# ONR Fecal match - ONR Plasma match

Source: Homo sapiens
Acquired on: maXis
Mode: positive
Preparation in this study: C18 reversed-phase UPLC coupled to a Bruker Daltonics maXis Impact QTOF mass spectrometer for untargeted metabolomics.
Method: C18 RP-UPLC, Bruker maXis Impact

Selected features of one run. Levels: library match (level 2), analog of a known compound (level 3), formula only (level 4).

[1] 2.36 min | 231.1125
{115.0540, 4}
{117.0585, 4}
{118.0649, 7} C8H8N+
{130.0644, 19} C9H8N+ indolylmethyl (quinolinium)
{143.0725, 47}
{144.0784, 12}
{146.0596, 10} C9H8NO+
{154.0648, 13} C11H8N+
{156.0810, 8} C11H10N+
{157.0878, 10}
{158.0959, 100} C11H12N+
{159.0983, 9}
{167.0720, 6}
{168.0796, 32} C12H10N+
{169.0864, 7}
Which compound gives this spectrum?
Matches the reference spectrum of Tetrahydroharman-3-carboxylic acid. Formula C13H14N2O2, ion [M+H]+, structure CC1NC(C(=O)O)Cc2c1[nH]c1ccccc21. Isomers are not excluded. Compound class: Alkaloids and derivatives > Harmala alkaloids.

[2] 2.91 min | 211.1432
{81.0468, 9} C4H5N2+
{82.0540, 18}
{83.0590, 4}
{84.9593, 10}
{95.0599, 29} C5H7N2+
{109.0764, 5} C6H9N2+
{110.9774, 4}
{122.0840, 4}
{123.0909, 3}
{137.0561, 3}
{151.1227, 4}
{153.0187, 4}
{165.1378, 64} C10H17N2+
{166.1421, 6}
{167.0754, 4}
{193.1327, 100} C11H17N2O+
{194.1358, 11}
{211.1436, 10} precursor
Which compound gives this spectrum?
C11H19N2O2+; most likely C11H18N2O2 as [M+H]+. No structure assigned. Likely class: Fatty Acyls. (p = 0.98).
Chance of each structure for C11H18N2O2 [M+H]+: 8-(1H-imidazol-5-yl)octanoic acid, O=C(O)CCCCCCCc1cnc[nH]1, p=0.44; not listed, p=0.56

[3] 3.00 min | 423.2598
{70.0662, 18} C4H8N+
{84.0816, 3}
{86.0967, 7} C5H12N+
{98.0616, 5} C5H8NO+
{110.0722, 4}
{116.0716, 13} C5H10NO2+
{126.0551, 9} C6H8NO2+
{137.0592, 4}
{140.0672, 5}
{141.0645, 4}
{167.1172, 4} C9H15N2O+
{181.0489, 8}
{183.1486, 26} C10H19N2O+
{184.1508, 4}
{185.0851, 3}
{195.1121, 7} C10H15N2O2+
{196.1151, 7}
{211.1429, 25}
{213.1231, 100} C10H17N2O3+
{214.1243, 8}
{310.1748, 49} C15H24N3O4+
{311.1768, 4}
{383.0953, 6}
{406.2046, 3}
{409.1690, 3}
{421.1429, 3}
Which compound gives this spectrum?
C21H35N4O5+; most likely C21H34N4O5 as [M+H]+. No structure assigned. Likely class: Polypeptides. (p = 0.96).
Chance of each structure for C21H34N4O5 [M+H]+: CC(C)CC(N)C(=O)N1CCCC1C(=O)N1CCCC1C(=O)N1CCCC1C(=O)O (in silico), p=0.12; CCC(C)C(N)C(=O)N1CCCC1C(=O)N1CCCC1C(=O)N1CCCC1C(=O)O (in silico), p=0.09; not listed, p=0.79

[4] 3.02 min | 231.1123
{118.0648, 5} C8H8N+
{130.0656, 15} C9H8N+ indolylmethyl (quinolinium)
{143.0722, 46}
{144.0788, 16}
{146.0600, 10} C9H8NO+
{154.0645, 14} C11H8N+
{156.0802, 12} C11H10N+
{157.0883, 12}
{158.0959, 100} C11H12N+
{159.0982, 10}
{167.0724, 5}
{168.0807, 39} C12H10N+
{169.0844, 8}
{170.0963, 3} C12H12N+
{172.0764, 5}
{188.0690, 3} C11H10NO2+
{214.0850, 3} C13H12NO2+
Annotation?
[M+H]+, C13H14N2O2, CC1NC(C(=O)O)Cc2c1[nH]c1ccccc21, Tetrahydroharman-3-carboxylic acid [level 2]. (Alkaloids and derivatives > Harmala alkaloids)

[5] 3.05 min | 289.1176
{130.0645, 4} C9H8N+
{143.0820, 3}
{156.0797, 7} C11H10N+
{167.0725, 7} C9H11O3+
{168.0802, 18} C12H10N+
{169.0872, 5} C9H13O3+
{170.0959, 100} C12H12N+
{171.0972, 9}
{180.0803, 21} C13H10N+
{181.0844, 3}
{182.0966, 8} C13H12N+
{184.0743, 7}
{188.0702, 5} C11H10NO2+
{210.0912, 10} C14H12NO+
{212.0687, 5}
{216.1014, 23} C13H14NO2+
{217.1049, 4}
{226.0855, 7} C14H12NO2+
{272.0917, 5} C15H14NO4+
What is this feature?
C15H17N2O4+; most likely C15H16N2O4 as [M+H]+. No structure assigned. (p = 0.98).
Chance of each structure for C15H16N2O4 [M+H]+: O=C(O)CCC1NC(C(=O)O)Cc2c1[nH]c1ccccc21, p=0.49; O=C(O)CCC1(C(=O)O)NCCc2c1[nH]c1ccccc21, p=0.09; not listed, p=0.42

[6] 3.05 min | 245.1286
{79.0551, 16} C6H7+
{96.0458, 18} C5H6NO+
{103.0541, 54} C8H7+
{107.0486, 13} C7H7O+
{130.0653, 23} C9H8N+
{131.0514, 11} C9H7O+
{131.0728, 12}
{143.0731, 12}
{144.0803, 29} C10H10N+
{146.0592, 5} C9H8NO+
{154.0650, 8} C11H8N+
{156.0804, 14} C11H10N+
{157.0877, 32}
{158.0968, 16} C11H12N+
{159.0956, 6}
{167.0726, 57}
{167.1052, 7}
{168.0796, 73} C12H10N+
{169.0860, 20}
{170.0947, 12}
{171.1040, 12}
{172.1112, 50} C12H14N+
{182.0959, 100} C13H12N+
{183.0995, 20}
{184.1099, 6}
{186.0916, 6} C12H12NO+
{210.0929, 12} C14H12NO+
{228.1013, 9} C14H14NO2+
Annotation?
C14H17N2O2+; most likely C14H16N2O2 as [M+H]+. No structure assigned. (p = 0.90).
Chance of each structure for C14H16N2O2 [M+H]+: CC1(C)NC(C(=O)O)Cc2c1[nH]c1ccccc21, p=0.36; CCC1NC(C(=O)O)Cc2c1[nH]c1ccccc21, p=0.18; not listed, p=0.46

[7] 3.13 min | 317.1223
{139.0758, 9} C8H11O2+
{152.0464, 16}
{153.0537, 9} C8H9O3+
{163.0379, 9} C9H7O3+
{166.0619, 19}
{167.0697, 43} C9H11O3+
{170.0569, 13}
{177.0540, 10}
{178.0621, 41}
{179.0333, 20}
{181.0850, 17} C10H13O3+
{182.0570, 87}
{183.0634, 11}
{185.0799, 10} C9H13O4+
{191.0703, 8} C11H11O3+
{192.0777, 11}
{194.0565, 100}
{195.0631, 17}
{197.0805, 67} C10H13O4+
{204.0778, 12}
{205.0488, 11} C11H9O4+
{208.0716, 7}
{209.0804, 28} C11H13O4+
{219.0655, 8} C12H11O4+
{219.1012, 10} C13H15O3+
{220.0728, 8}
{235.0957, 13} C13H15O4+
{263.0915, 11} C14H15O5+
Best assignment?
C14H21O8+; most likely C14H20O8 as [M+H]+. No structure assigned. (p = 0.95)

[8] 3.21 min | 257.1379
{103.0542, 4}
{105.0701, 38} C8H9+
{122.0364, 10}
{133.0646, 26} C9H9O+
{137.0594, 100} C8H9O2+
{138.0630, 8}
{163.0769, 6} C10H11O2+
{165.0906, 8} C10H13O2+
{175.0763, 4} C11H11O2+
Annotation?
C13H21O5+; most likely C13H20O5 as [M+H]+. No structure assigned. (p = 0.97).
Chance of each structure for C13H20O5 [M+H]+: 2-[4-(3-Hydroxypropyl)-2-methoxyphenoxy]-1,3-propanediol, COc1cc(CCCO)ccc1OC(CO)CO, p=0.50; not listed, p=0.50

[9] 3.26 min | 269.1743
{93.0705, 54} C7H9+
{95.0855, 43} C7H11+
{105.0700, 66} C8H9+
{107.0858, 71} C8H11+
{109.1015, 38} C8H13+
{119.0851, 64} C9H11+
{121.1013, 34} C9H13+
{131.0856, 32} C10H11+
{133.1010, 100} C10H13+
{135.0807, 52} C9H11O+
{145.1009, 51} C11H13+
{147.1166, 73} C11H15+
{149.0962, 38} C10H13O+
{149.1325, 33} C11H17+
{159.1166, 36} C12H15+
{161.1327, 35}
{163.1115, 30} C11H15O+
{163.1477, 33} C12H19+
{173.1319, 56} C13H17+
{175.1115, 51} C12H15O+
{179.1060, 98} C11H15O2+
{187.1479, 28} C14H19+
{191.1427, 48} C13H19O+
{193.1216, 41} C12H17O2+
{198.0907, 31}
{215.1418, 27} C15H19O+
{233.1535, 34} C15H21O2+
{267.1192, 48}
Best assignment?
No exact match. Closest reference: artemisinin, CC1CCC2C(C)C(=O)OC3OC4(C)CCC1C32OO4 ([M+H]+ 283.1540), shifted by -13.9793 (+H2 -O). 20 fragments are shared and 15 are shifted. That gives C15H24O4 ([M+H]+). Probably a carbonyl reduced to CH2; the site is not known. Treat the relationship as a lead only.

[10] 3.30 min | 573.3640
{151.1118, 5} C10H15O+
{179.1055, 3}
{191.1404, 6}
{193.1223, 10} C12H17O2+
{203.1427, 4}
{205.1581, 4} C14H21O+
{207.1376, 3}
{215.1415, 5} C15H19O+
{233.1545, 25} C15H21O2+
{251.1640, 28} C15H23O3+
{252.1672, 4}
{269.1740, 100} C15H25O4+
{270.1785, 14}
{281.1364, 4}
{295.1511, 4}
{297.1313, 3}
{299.1432, 4}
{307.1134, 4}
{325.1624, 5} C17H25O6+
Best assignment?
Composition C30H53O10+; not identified further. (p = 0.95)

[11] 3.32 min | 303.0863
{77.0401, 5} C6H5+
{79.0554, 6} C6H7+
{84.0817, 7}
{119.0480, 19} C8H7O+
{123.0439, 52} C7H7O2+
{130.0876, 8}
{137.0621, 9} C8H9O2+
{139.0389, 12} C7H7O3+
{147.0436, 32} C9H7O2+
{151.0386, 100} C8H7O3+
{152.0415, 9}
{153.0515, 8}
{161.0571, 11}
{163.0391, 9} C9H7O3+
{165.0553, 7} C9H9O3+
{177.0535, 5} C10H9O3+
{179.0697, 9} C10H11O3+
{181.0476, 9}
{189.0492, 5}
{207.0661, 20} C11H11O4+
{208.0999, 15}
{209.1102, 5}
{215.0729, 9} C13H11O3+
{237.1019, 6}
{239.0812, 8}
{241.1003, 11}
{283.1090, 10}
{285.1209, 11}
What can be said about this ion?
Composition C16H15O6+; not identified further. (p = 0.93)

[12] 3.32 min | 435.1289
{123.0440, 22} C7H7O2+
{139.0387, 19} C7H7O3+
{147.0438, 14} C9H7O2+
{151.0387, 100} C8H7O3+
{152.0425, 9}
{153.0532, 6}
{163.0378, 8} C9H7O3+
{165.0534, 14} C9H9O3+
{173.0589, 4} C11H9O2+
{181.0490, 11} C9H9O4+
{193.0487, 11} C10H9O4+
{207.0647, 7} C11H11O4+
{217.0862, 4}
{285.0755, 9} C16H13O5+
{303.0857, 98} C16H15O6+
{304.0884, 15}
Annotation?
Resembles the [M+H]+ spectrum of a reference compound (OCC1OC(Oc2cc(O)c3c(c2)OC(c2ccc(O)c(O)c2)C(O)C3)C(O)C1O, m/z 423.1286); the precursor differs by +C. (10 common, 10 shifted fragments) So [M+H]+ of C21H22O10. The link is tentative.

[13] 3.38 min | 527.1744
{140.0682, 1}
{151.0388, 1}
{169.0464, 1} C6H10NaO4+
{185.0431, 3}
{220.0704, 7}
{221.0777, 6} C10H14NaO4+
{265.1389, 1} C13H22NaO4+
{267.0851, 3}
{267.1208, 2}
{269.0591, 2}
{269.1369, 2}
{281.1366, 3}
{283.1162, 2}
{283.1513, 8}
{284.1557, 2}
{299.1132, 1}
{303.0901, 1} C9H19O11+
{311.0793, 1} C14H15O8+
{329.0838, 16} C12H18NaO9+
{330.0881, 2}
{383.1298, 6} C16H24NaO9+
{384.1302, 2}
{425.1436, 2}
{465.1737, 17} C21H30NaO10+
{466.1765, 4}
{467.1533, 10} C20H28NaO11+
{509.1612, 2} C22H30NaO12+
{527.1739, 100} precursor
Which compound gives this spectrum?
C22H32NaO13+; most likely C22H32O13 as [M+Na]+. No structure assigned. Likely class: Saccharolipids. (p = 0.95).
Chance of each structure for C22H32O13 [M+Na]+: COc1cc(CCO)cc(OC)c1OC1OC(COC(=O)CC(C)(O)CC(=O)O)C(O)C(O)C1O (in silico), p=0.10; COc1cc(CC(O)CO)ccc1OC1OC(COC(=O)CC(C)(O)CC(=O)O)C(O)C(O)C1O (in silico), p=0.04; not listed, p=0.86

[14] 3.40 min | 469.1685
{113.0206, 9} C3H6NaO3+
{137.0600, 10} C8H9O2+
{139.0388, 11}
{140.0472, 7}
{155.0687, 8} C6H12NaO3+
{167.0696, 9}
{179.0708, 9} C10H11O3+
{181.0500, 8} C9H9O4+
{185.0419, 22} C6H10NaO5+
{195.1017, 5}
{201.0372, 10} C6H10NaO6+
{202.0443, 6}
{203.0534, 10}
{213.1114, 7}
{219.0637, 11}
{232.0722, 16}
{234.0860, 100}
{235.0920, 22}
{243.0847, 5}
{259.0775, 32} C9H16NaO7+
{277.1023, 14} C13H18NaO5+
{283.1502, 4} C13H24NaO5+
{309.1320, 5}
{439.1569, 5} C19H28NaO10+
{440.1643, 13}
{441.1735, 28} C19H30NaO10+
{442.1767, 5}
{469.1689, 44} precursor
Best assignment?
C20H30NaO11+; most likely C20H30O11 as [M+Na]+. No structure assigned. (p = 0.92).
Chance of each structure for C20H30O11 [M+Na]+: COc1cc(C=CCO)cc(OC)c1OC(CO)COC1OC(CO)C(O)C(O)C1O, p=0.41; not listed, p=0.59

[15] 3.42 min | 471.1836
{112.0129, 1}
{113.0205, 2} C3H6NaO3+
{181.0491, 2}
{185.0420, 7} C6H10NaO5+
{189.0518, 1} C9H10NaO3+
{201.0375, 3} C6H10NaO6+
{202.0437, 2}
{203.0520, 2}
{219.0629, 4} C10H12NaO4+
{234.0858, 31}
{235.0917, 6}
{243.0813, 2}
{259.0784, 8}
{260.0809, 1}
{277.1042, 3} C13H18NaO5+
{309.1309, 2} C14H22NaO6+
{440.1653, 4}
{441.1726, 7} C19H30NaO10+
{442.1781, 2}
{469.1683, 2}
{469.2412, 1}
{471.1832, 100} precursor
Best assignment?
C20H32NaO11+; most likely C20H32O11 as [M+Na]+. No structure assigned. Likely class: Benzene and substituted derivatives. (p = 0.98).
Chance of each structure for C20H32O11 [M+Na]+: COc1cc(CCCO)cc(OC)c1OC(CO)COC1OC(CO)C(O)C(O)C1O (in silico), p=0.19; COc1cc(OC(CO)COC2OC(CO)C(O)C(O)C2O)c(OC)cc1CCCO, p=0.13; not listed, p=0.68

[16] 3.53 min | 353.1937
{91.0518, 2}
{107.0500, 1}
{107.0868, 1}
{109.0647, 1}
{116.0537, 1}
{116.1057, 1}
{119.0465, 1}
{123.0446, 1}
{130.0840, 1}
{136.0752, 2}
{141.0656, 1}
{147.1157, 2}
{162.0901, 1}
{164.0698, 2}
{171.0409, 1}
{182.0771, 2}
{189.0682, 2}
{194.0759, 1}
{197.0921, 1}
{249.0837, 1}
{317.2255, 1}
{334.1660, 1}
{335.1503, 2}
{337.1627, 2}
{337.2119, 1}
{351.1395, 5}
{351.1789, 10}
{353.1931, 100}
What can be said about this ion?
No confident match or formula.

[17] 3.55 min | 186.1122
{81.0720, 4} C6H9+
{83.0863, 11} C6H11+
{97.0655, 4}
{98.0967, 23} C6H12N+
{110.0980, 4}
{126.0916, 100} C7H12NO+
{127.0394, 7} C6H7O3+
{127.0932, 5}
{186.1114, 4} precursor
Annotation?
C9H16NO3+; most likely C9H15NO3 as [M+H]+. No structure assigned. (p = 0.96)

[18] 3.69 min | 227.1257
{79.0552, 11} C6H7+
{81.0704, 7} C6H9+
{91.0555, 7} C7H7+
{93.0698, 19} C7H9+
{95.0875, 5} C7H11+
{105.0731, 5}
{107.0497, 4}
{107.0851, 14} C8H11+
{109.0653, 4}
{117.0708, 4} C9H9+
{119.0853, 21} C9H11+
{121.1010, 100} C9H13+
{122.1029, 8}
{123.0802, 6} C8H11O+
{131.0865, 15} C10H11+
{133.0981, 3}
{135.1164, 23} C10H15+
{145.1009, 24} C11H13+
{149.0963, 14} C10H13O+
{155.0606, 3}
{163.1113, 40} C11H15O+
{164.1134, 3}
{165.1355, 4}
{166.0865, 6}
{167.0683, 5}
{181.1247, 3}
{191.1041, 7}
{227.1261, 5} precursor
Best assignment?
C12H19O4+; most likely C12H18O4 as [M+H]+. No structure assigned. (p = 0.92).
Chance of each structure for C12H18O4 [M+H]+: 12-hydroxyjasmonic acid, O=C(O)CC1CCC(=O)C1CC=CCCO, p=0.16; 5-[4-(5-oxooxolan-2-yl)butyl]oxolan-2-one, O=C1CCC(CCCCC2CCC(=O)O2)O1, p=0.10; 3-(2-oxo-1-oxaspiro[4.5]decan-4-yl)propanoic acid, O=C(O)CCC1CC(=O)OC12CCCCC2, p=0.03; not listed, p=0.71

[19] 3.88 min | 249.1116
{91.0559, 19} C7H7+
{115.0544, 27} C9H7+
{116.0629, 25}
{128.0621, 51}
{129.0694, 80} C10H9+
{131.0850, 44} C10H11+
{141.0699, 63} C11H9+
{142.0766, 37}
{144.0570, 57}
{145.0651, 39} C10H9O+
{146.0717, 23}
{157.0650, 55} C11H9O+
{158.0710, 22}
{159.0801, 100} C11H11O+
{161.0592, 27} C10H9O2+
{161.0954, 25} C11H13O+
{169.0709, 20}
{170.0720, 49}
{171.0428, 20} C11H7O2+
{171.0794, 31} C12H11O+
{172.0508, 22}
{173.0580, 22}
{175.0749, 27} C11H11O2+
{187.0749, 45} C12H11O2+
{189.0550, 23} C11H9O3+
{203.0699, 50} C12H11O3+
{204.0777, 50}
{249.1103, 27} precursor
Which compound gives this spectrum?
Composition C14H17O4+; not identified further. (p = 1.00)

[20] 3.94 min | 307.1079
{142.0647, 4}
{146.0600, 4}
{188.0701, 3}
{261.1024, 100} C17H13N2O+
{262.1056, 18}
{307.1076, 32} precursor
What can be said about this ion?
C18H15N2O3+; most likely C18H14N2O3 as [M+H]+. No structure assigned. (p = 0.93)

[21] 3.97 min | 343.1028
{94.0409, 3}
{103.0555, 5} C8H7+
{105.0703, 5} C8H9+
{109.0647, 4} C7H9O+
{122.0357, 7}
{125.0593, 3}
{131.0493, 10} C9H7O+
{133.0651, 8} C9H9O+
{135.0804, 6} C9H11O+
{137.0596, 100} C8H9O2+
{138.0620, 6}
{140.0463, 8}
{145.0647, 3}
{151.0757, 4} C9H11O2+
{153.0539, 6} C8H9O3+
{163.0752, 18} C10H11O2+
{181.0493, 74} C9H9O4+
{182.0536, 5}
{267.1568, 9}
{317.0269, 3}
{341.1930, 7}
Best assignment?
Composition C15H19O9+; not identified further. (p = 0.97).
Chance of each structure for C15H20O10 [M+H-H2O]+: COc1cc(C(=O)OCC2OC(O)C(O)C(O)C2O)cc(OC)c1O, p=0.30; Benzoic acid + 1O, 2MeO, O-Hex, COc1cc(C(=O)OC2OC(CO)C(O)C(O)C2O)cc(OC)c1O, p=0.06; not listed, p=0.64

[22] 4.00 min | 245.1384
{67.0560, 6} C5H7+
{69.0351, 4} C4H5O+
{79.0551, 31} C6H7+
{81.0708, 33} C6H9+
{83.0492, 6} C5H7O+
{83.0864, 46} C6H11+
{85.0664, 8} C5H9O+
{91.0552, 10} C7H7+
{93.0708, 13} C7H9+
{95.0861, 6}
{97.1019, 100} C7H13+
{98.1057, 5}
{101.0952, 7} C6H13O+
{105.0687, 5}
{107.0864, 45} C8H11+
{109.1020, 6} C8H13+
{111.0806, 7} C7H11O+
{117.0706, 7} C9H9+
{119.0863, 6}
{123.0793, 6} C8H11O+
{125.0958, 82} C8H13O+
{126.1007, 6}
{135.0808, 18} C9H11O+
{153.0904, 9} C9H13O2+
{171.1013, 32} C9H15O3+
{189.1113, 17} C9H17O4+
{227.1271, 13} C12H19O4+
{245.1368, 15} precursor
Which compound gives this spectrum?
Level 3: related to the [M+H]+ ion of Azelaic acid, O=C(O)CCCCCCCC(=O)O, with +C3H4O (+56.0262 Da). (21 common, 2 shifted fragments) That gives C12H20O5 ([M+H]+). The formula is firmer than the structure.
